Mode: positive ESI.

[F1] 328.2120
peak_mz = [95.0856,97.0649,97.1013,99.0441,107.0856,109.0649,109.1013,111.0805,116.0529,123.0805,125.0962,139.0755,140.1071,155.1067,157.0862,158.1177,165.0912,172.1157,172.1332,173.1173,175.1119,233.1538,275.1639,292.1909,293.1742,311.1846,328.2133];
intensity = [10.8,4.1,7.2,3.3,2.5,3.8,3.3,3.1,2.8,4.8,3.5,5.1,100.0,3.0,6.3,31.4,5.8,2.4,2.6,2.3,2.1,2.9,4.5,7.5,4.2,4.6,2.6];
label = ["C7H11+","C6H9O+","C7H13+","","","","","","","","","C8H11O2+","C8H14NO+","","C8H13O3+","C8H16NO2+","C10H13O2+","","","","","","C17H23O3+ (2 H2O + NH3 lost)","C17H26NO3+ (2 H2O lost)","C17H25O4+ (H2O + NH3 lost)","C17H27O5+ (NH3 lost)","precursor"]
Best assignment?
Ion formula C17H30NO5+; adduct and structure open. Observed at 6.7 min.

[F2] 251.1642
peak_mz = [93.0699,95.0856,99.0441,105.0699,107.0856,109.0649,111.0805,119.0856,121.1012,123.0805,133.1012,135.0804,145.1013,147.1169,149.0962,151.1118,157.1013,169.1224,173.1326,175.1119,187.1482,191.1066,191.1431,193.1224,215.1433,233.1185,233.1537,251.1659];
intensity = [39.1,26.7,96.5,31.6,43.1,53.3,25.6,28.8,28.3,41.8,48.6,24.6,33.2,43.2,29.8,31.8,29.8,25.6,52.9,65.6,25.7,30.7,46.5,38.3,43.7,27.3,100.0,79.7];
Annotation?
Unassigned. Observed at 6.7 min.

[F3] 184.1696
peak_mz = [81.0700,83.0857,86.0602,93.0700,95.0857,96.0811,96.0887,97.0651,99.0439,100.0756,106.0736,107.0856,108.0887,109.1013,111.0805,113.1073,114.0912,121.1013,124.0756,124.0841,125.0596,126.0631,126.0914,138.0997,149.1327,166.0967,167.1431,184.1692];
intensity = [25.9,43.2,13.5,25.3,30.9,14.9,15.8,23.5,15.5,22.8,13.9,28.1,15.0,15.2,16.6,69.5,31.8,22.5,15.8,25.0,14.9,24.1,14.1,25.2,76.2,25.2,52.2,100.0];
label = ["C6H9+","C6H11+","C4H8NO+ (C7H14 lost)","C7H9+ (C4H13NO lost)","C7H11+ (C4H11NO lost)","C6H10N+ (C5H12O lost)","","C6H9O+ (C5H13N lost)","","C5H10NO+ (C6H12 lost)","","C8H11+ (C3H11NO lost)","","C8H13+ (C3H9NO lost)","C7H11O+ (C4H11N lost)","","C6H12NO+ (C5H10 lost)","","","","","","C7H12NO+ (C4H10 lost)","","C11H17+ (H2O + NH3 lost)","","C11H19O+ (NH3 lost)","precursor"]
Identity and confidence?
Ion formula C11H22NO+; adduct and structure open. Observed at 6.7 min.
Structure candidates for C11H23NO2 [M+H-H2O]+, most likely first: 3-hydroxyundecanamide, CCCCCCCCC(O)CC(N)=O, p=0.05; something else, p=0.95

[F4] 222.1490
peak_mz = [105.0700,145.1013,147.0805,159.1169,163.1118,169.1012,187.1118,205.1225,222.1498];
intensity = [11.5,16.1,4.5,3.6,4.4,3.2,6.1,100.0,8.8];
label = ["C8H9+","C11H13+ (C2H7NO2 lost)","C10H11O+ (C3H9NO lost)","","C11H15O+ (C2H5NO lost)","","C13H15O+ (H2O + NH3 lost)","C13H17O2+ (NH3 lost)","precursor"]
Best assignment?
Ion formula C13H20NO2+; adduct and structure open. Observed at 6.7 min.

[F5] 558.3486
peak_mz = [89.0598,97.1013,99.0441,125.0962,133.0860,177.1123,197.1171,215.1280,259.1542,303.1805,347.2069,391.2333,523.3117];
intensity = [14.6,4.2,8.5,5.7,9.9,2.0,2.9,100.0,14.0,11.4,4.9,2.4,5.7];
label = ["C4H9O2+","C7H13+","C5H7O2+","C8H13O+","C6H13O3+","","","C11H19O4+","C13H23O5+","C15H27O6+","","","C25H47O11+ (H2O + NH3 lost)"]
Which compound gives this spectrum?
Ion C25H52NO12+, likely [M+NH4]+ of C25H48O12; structure open. Observed at 6.7 min.
Structure candidates for C25H48O12 [M+NH4]+, most likely first: O=C(O)CCCCCCCC(=O)OCCOCCOCCOCCOCCOCCOCCOCCO (in silico), p=0.13; O=C(CCCCCCCC(=O)OCCOCCOCCOCCO)OCCOCCOCCOCCO (in silico), p=0.09; something else, p=0.78

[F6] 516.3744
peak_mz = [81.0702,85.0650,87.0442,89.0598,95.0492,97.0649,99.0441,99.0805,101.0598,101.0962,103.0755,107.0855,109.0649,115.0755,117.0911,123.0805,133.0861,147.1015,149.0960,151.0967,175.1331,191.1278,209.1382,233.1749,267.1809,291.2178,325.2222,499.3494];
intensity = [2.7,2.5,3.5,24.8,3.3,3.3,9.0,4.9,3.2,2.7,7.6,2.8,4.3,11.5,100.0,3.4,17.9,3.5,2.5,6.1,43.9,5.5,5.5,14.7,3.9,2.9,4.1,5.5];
label = ["","","","C4H9O2+","","","C5H7O2+","C6H11O+","","","C5H11O2+","","C7H9O+","C6H11O2+","C6H13O2+","","C6H13O3+","","","C6H15O4+","C9H19O3+","C9H19O4+","C9H21O5+","C12H25O4+","","","C15H33O7+","C24H51O10+ (NH3 lost)"]
Annotation?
Ion C24H54NO10+, likely [M+NH4]+ of C24H50O10; structure open. Observed at 6.7 min.

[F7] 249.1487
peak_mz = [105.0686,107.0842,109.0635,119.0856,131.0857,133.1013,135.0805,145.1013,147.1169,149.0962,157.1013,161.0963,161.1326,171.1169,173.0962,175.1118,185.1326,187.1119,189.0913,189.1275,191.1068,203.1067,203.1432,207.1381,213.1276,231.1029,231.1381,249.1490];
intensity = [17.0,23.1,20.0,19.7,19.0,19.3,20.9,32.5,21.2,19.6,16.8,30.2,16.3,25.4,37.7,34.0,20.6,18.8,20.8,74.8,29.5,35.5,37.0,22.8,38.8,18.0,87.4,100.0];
label = ["","","","C9H11+","C10H11+","C10H13+","C9H11O+","C11H13+","C11H15+","C10H13O+","C12H13+ (C3H8O3 lost)","C11H13O+ (C4H8O2 lost)","C12H17+ (C3H4O3 lost)","C13H15+ (C2H6O3 lost)","C12H13O+ (C3H8O2 lost)","C12H15O+ (C3H6O2 lost)","C14H17+ (CH2O2 + H2O lost)","C13H15O+ (C2H6O2 lost)","C12H13O2+ (C3H8O lost)","C13H17O+ (C2H4O2 lost)","C12H15O2+ (C3H6O lost)","C13H15O2+ (C2H6O lost)","C14H19O+ (CH2O2 lost)","C13H19O2+ (C2H2O lost)","C15H17O+ (2 H2O lost)","","C15H19O2+ (H2O lost)","precursor"]
Best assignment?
Ion formula C15H21O3+; adduct and structure open. Likely class: Prenol lipids. Observed at 6.8 min.

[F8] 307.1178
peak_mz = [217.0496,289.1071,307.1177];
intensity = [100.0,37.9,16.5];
label = ["C12H9O4+ (C4H10O2 lost)","C16H17O5+ (H2O lost)","precursor"]
Identity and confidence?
Ion C16H19O6+, likely [M+H]+ of C16H18O6; structure open. Observed at 6.8 min.

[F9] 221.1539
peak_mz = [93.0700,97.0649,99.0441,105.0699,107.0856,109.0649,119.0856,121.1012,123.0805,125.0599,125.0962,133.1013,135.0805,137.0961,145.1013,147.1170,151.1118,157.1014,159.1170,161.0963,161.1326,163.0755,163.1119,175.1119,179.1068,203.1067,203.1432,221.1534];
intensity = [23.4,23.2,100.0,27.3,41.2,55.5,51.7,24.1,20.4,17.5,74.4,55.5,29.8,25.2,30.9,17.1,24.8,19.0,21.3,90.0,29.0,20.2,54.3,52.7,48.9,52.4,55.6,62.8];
label = ["C7H9+","C6H9O+","C5H7O2+","C8H9+","C8H11+","C7H9O+","C9H11+","","","C7H9O2+ (C7H12 lost)","C8H13O+ (C6H8O lost)","C10H13+ (C4H8O2 lost)","C9H11O+ (C5H10O lost)","C9H13O+ (C5H8O lost)","C11H13+ (C3H8O2 lost)","C11H15+ (C3H6O2 lost)","C10H15O+ (C4H6O lost)","C12H13+ (C2H8O2 lost)","C12H15+ (C2H6O2 lost)","C11H13O+ (C3H8O lost)","C12H17+ (C2H4O2 lost)","C10H11O2+ (C4H10 lost)","C11H15O+ (C3H6O lost)","C12H15O+ (C2H6O lost)","C11H15O2+ (C3H6 lost)","","C14H19O+ (H2O lost)","precursor"]
What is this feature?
Ion formula C14H21O2+; adduct and structure open. Observed at 6.8 min.

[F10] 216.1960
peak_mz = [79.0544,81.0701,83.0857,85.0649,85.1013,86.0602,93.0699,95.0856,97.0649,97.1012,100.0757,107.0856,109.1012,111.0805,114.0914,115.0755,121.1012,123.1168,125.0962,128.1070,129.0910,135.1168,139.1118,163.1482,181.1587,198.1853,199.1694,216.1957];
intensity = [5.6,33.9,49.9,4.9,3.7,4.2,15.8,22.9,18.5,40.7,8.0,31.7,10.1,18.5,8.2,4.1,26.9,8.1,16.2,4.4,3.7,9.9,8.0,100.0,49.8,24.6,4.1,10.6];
label = ["C6H7+","C6H9+","C6H11+","C5H9O+","","C4H8NO+","C7H9+","C7H11+","C6H9O+","C7H13+","C5H10NO+","C8H11+","C8H13+","C7H11O+","C6H12NO+","C6H11O2+","","C9H15+ (C3H11NO2 lost)","","C7H14NO+ (C5H12O lost)","","C10H15+ (C2H11NO2 lost)","C9H15O+ (C3H11NO lost)","C12H19+ (2 H2O + NH3 lost)","C12H21O+ (H2O + NH3 lost)","C12H24NO+ (H2O lost)","C12H23O2+ (NH3 lost)","precursor"]
Best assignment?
Ion formula C12H26NO2+; adduct and structure open. Observed at 6.8 min.

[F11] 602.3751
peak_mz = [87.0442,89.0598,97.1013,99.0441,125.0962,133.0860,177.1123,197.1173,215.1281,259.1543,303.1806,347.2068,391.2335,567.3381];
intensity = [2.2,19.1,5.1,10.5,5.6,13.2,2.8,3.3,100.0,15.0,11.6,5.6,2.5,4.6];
label = ["","C4H9O2+","C7H13+","C5H7O2+","C8H13O+","C6H13O3+","","","C11H19O4+","C13H23O5+","C15H27O6+","","","C27H51O12+ (H2O + NH3 lost)"]
What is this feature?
Ion C27H56NO13+, likely [M+NH4]+ of C27H52O13; structure open. Observed at 6.8 min.
Structure candidates for C27H52O13 [M+NH4]+, most likely first: O=C(O)CCCCCCCC(=O)OCCOCCOCCOCCOCCOCCOCCOCCOCCO (in silico), p=0.15; O=C(CCCCCCCC(=O)OCCOCCOCCOCCOCCO)OCCOCCOCCOCCO (in silico), p=0.07; something else, p=0.78

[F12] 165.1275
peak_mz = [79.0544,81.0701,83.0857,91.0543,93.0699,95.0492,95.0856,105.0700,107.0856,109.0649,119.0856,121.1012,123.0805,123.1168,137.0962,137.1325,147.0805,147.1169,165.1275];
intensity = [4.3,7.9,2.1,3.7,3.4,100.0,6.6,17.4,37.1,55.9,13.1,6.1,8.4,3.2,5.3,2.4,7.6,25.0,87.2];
label = ["C6H7+ (C5H10O lost)","C6H9+ (C5H8O lost)","","","","C6H7O+ (C5H10 lost)","C7H11+ (C4H6O lost)","C8H9+ (C3H8O lost)","C8H11+ (C3H6O lost)","C7H9O+ (C4H8 lost)","C9H11+ (C2H6O lost)","","","","C9H13O+ (C2H4 lost)","","","C11H15+ (H2O lost)","precursor"]
Annotation?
Ion formula C11H17O+; adduct and structure open. Observed at 6.8 min.

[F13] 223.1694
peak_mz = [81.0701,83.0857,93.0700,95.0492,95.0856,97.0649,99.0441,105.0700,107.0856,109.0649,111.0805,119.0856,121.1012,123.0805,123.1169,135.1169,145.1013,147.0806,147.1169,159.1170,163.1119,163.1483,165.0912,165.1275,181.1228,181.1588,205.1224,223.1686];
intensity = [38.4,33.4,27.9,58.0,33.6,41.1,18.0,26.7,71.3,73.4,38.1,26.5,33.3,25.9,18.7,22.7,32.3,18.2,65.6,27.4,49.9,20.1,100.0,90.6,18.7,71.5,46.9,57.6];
label = ["C6H9+","C6H11+","C7H9+","C6H7O+","C7H11+","C6H9O+","C5H7O2+","C8H9+","C8H11+","C7H9O+","C7H11O+","C9H11+","","","C9H15+","C10H15+ (C4H8O2 lost)","C11H13+ (C3H10O2 lost)","","C11H15+ (C3H8O2 lost)","C12H15+ (C2H8O2 lost)","C11H15O+ (C3H8O lost)","C12H19+ (C2H4O2 lost)","C10H13O2+ (C4H10 lost)","C11H17O+ (C3H6O lost)","C11H17O2+ (C3H6 lost)","C12H21O+ (C2H2O lost)","","precursor"]
What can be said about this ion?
Ion C14H23O2+, likely [M+H]+ of C14H22O2; structure open. Observed at 6.8 min.

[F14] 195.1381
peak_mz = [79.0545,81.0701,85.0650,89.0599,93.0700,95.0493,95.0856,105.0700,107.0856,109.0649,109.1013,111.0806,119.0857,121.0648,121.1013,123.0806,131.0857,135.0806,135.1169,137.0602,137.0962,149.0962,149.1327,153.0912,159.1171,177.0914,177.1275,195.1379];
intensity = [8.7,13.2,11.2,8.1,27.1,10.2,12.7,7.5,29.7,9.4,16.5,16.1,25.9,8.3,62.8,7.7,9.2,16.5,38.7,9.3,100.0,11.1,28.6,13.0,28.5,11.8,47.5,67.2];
label = ["C6H7+","C6H9+","C5H9O+","","C7H9+","C6H7O+","C7H11+","C8H9+ (C4H10O2 lost)","C8H11+ (C4H8O2 lost)","C7H9O+ (C5H10O lost)","C8H13+ (C4H6O2 lost)","C7H11O+ (C5H8O lost)","C9H11+ (C3H8O2 lost)","C8H9O+ (C4H10O lost)","","","C10H11+ (C2H8O2 lost)","C9H11O+ (C3H8O lost)","C10H15+ (C2H4O2 lost)","C8H9O2+ (C4H10 lost)","C9H13O+ (C3H6O lost)","C10H13O+ (C2H6O lost)","C11H17+ (CH2O2 lost)","C9H13O2+ (C3H6 lost)","C12H15+ (2 H2O lost)","","C12H17O+ (H2O lost)","precursor"]
Which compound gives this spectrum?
Ion formula C12H19O2+; adduct and structure open. Observed at 6.9 min.

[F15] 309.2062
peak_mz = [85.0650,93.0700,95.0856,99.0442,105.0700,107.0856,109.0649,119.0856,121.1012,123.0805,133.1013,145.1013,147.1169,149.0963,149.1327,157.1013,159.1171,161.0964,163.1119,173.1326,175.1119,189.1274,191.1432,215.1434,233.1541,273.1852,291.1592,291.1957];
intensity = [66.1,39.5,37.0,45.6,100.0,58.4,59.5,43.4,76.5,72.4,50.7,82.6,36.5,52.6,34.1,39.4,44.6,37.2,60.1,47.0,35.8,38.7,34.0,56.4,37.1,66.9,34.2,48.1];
label = ["C5H9O+","C7H9+","C7H11+","C5H7O2+","C8H9+","C8H11+","C7H9O+","C9H11+","","","C10H13+","C11H13+","C11H15+","C10H13O+","C11H17+","C12H13+","C12H15+","C11H13O+","C11H15O+","C13H17+","C12H15O+","C13H17O+","C13H19O+","C15H19O+ (C3H10O3 lost)","C15H21O2+ (C3H8O2 lost)","C18H25O2+ (2 H2O lost)","","C18H27O3+ (H2O lost)"]
Which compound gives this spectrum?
Ion formula C18H29O4+; adduct and structure open. Observed at 6.9 min.

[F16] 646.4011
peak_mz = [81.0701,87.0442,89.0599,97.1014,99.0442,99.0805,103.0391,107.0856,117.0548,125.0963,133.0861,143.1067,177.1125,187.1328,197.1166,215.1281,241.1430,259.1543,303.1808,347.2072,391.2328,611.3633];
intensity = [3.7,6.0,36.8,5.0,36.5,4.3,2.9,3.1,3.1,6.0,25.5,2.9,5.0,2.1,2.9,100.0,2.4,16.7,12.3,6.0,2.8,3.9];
label = ["","C4H7O2+","C4H9O2+","C7H13+","C5H7O2+","C6H11O+","","","","C8H13O+","C6H13O3+","","C8H17O4+","","","C11H19O4+","","C13H23O5+","C15H27O6+","C17H31O7+","",""]
What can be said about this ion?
Ion C29H60NO14+, likely [M+NH4]+ of C29H56O14; structure open. Observed at 6.9 min.
Structure candidates for C29H56O14 [M+NH4]+, most likely first: O=C(O)CCCCCCCC(=O)OCCOCCOCCOCCOCCOCCOCCOCCOCCOCCO (in silico), p=0.16; something else, p=0.84

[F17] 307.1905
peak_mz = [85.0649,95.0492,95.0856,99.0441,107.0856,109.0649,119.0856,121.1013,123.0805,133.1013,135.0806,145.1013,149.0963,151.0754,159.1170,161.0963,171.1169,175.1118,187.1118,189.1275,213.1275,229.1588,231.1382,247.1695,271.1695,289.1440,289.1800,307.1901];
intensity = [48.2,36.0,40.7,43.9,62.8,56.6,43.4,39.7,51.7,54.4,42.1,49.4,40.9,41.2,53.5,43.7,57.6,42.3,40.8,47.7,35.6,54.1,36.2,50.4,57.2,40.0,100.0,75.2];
label = ["C5H9O+","C6H7O+","C7H11+","C5H7O2+","C8H11+","C7H9O+","C9H11+","","","C10H13+","C9H11O+","C11H13+","C10H13O+","C9H11O2+","C12H15+","C11H13O+","C13H15+","C12H15O+","C13H15O+","C13H17O+","C15H17O+ (C3H10O3 lost)","C16H21O+ (C2H6O3 lost)","C15H19O2+ (C3H8O2 lost)","C16H23O2+ (C2H4O2 lost)","C18H23O2+ (2 H2O lost)","","C18H25O3+ (H2O lost)","precursor"]
Which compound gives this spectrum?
Ion formula C18H27O4+; adduct and structure open. Observed at 6.9 min.

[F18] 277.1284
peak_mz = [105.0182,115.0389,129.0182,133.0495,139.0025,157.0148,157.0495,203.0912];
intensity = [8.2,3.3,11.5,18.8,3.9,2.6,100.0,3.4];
label = ["C3H5O4+","C5H7O3+","C5H5O4+","C5H9O4+","","","C7H9O4+","C9H15O5+ (C3H6O2 lost)"]
Which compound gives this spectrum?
[M+H]+, C12H20O7, CCOC(=O)CC(O)(CC(=O)OCC)C(=O)OCC, Triethyl citrate [level 2]. Compound class: Organic acids and derivatives > Carboxylic acids and derivatives. Observed at 7.0 min.

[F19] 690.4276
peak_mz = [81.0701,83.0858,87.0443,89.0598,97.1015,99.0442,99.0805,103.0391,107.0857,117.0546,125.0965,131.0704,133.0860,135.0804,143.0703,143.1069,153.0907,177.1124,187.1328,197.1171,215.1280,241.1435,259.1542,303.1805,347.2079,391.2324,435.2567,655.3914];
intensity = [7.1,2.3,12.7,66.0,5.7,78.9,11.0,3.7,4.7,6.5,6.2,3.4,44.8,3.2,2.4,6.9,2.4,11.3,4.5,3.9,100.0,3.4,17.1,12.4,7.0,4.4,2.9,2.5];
label = ["C6H9+","","C4H7O2+","C4H9O2+","C7H13+","C5H7O2+","C6H11O+","","C8H11+","C5H9O3+","C8H13O+","","C6H13O3+","","","C8H15O2+","","C8H17O4+","C10H19O3+","","C11H19O4+","","C13H23O5+","C15H27O6+","","","",""]
Annotation?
Ion C31H64NO15+, likely [M+NH4]+ of C31H60O15; structure open. Observed at 7.0 min.
Structure candidates for C31H60O15 [M+NH4]+, most likely first: O=C(O)CCCCCCCC(=O)OCCOCCOCCOCCOCCOCCOCCOCCOCCOCCOCCO (in silico), p=0.20; something else, p=0.80

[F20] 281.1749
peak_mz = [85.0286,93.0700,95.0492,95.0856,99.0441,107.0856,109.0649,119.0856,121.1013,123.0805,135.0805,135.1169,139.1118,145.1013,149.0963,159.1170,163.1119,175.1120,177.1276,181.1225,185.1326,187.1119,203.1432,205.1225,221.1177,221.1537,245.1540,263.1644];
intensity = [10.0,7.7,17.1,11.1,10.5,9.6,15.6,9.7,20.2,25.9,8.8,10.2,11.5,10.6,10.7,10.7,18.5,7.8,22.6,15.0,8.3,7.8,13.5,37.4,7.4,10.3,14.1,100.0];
label = ["C4H5O2+","C7H9+","C6H7O+","C7H11+","C5H7O2+","C8H11+","C7H9O+","C9H11+","","","C9H11O+","C10H15+","C9H15O+","C11H13+","C10H13O+","C12H15+","C11H15O+","C12H15O+","C12H17O+","C11H17O2+","C14H17+ (C2H8O4 lost)","C13H15O+ (C3H10O3 lost)","C14H19O+ (C2H6O3 lost)","C13H17O2+ (C3H8O2 lost)","C13H17O3+ (C3H8O lost)","C14H21O2+ (C2H4O2 lost)","C16H21O2+ (2 H2O lost)","C16H23O3+ (H2O lost)"]
Annotation?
Ion formula C16H25O4+; adduct and structure open. Observed at 7.0 min.

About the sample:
Source given for the study: environmental samples
Acquired on: Q Exactive
Study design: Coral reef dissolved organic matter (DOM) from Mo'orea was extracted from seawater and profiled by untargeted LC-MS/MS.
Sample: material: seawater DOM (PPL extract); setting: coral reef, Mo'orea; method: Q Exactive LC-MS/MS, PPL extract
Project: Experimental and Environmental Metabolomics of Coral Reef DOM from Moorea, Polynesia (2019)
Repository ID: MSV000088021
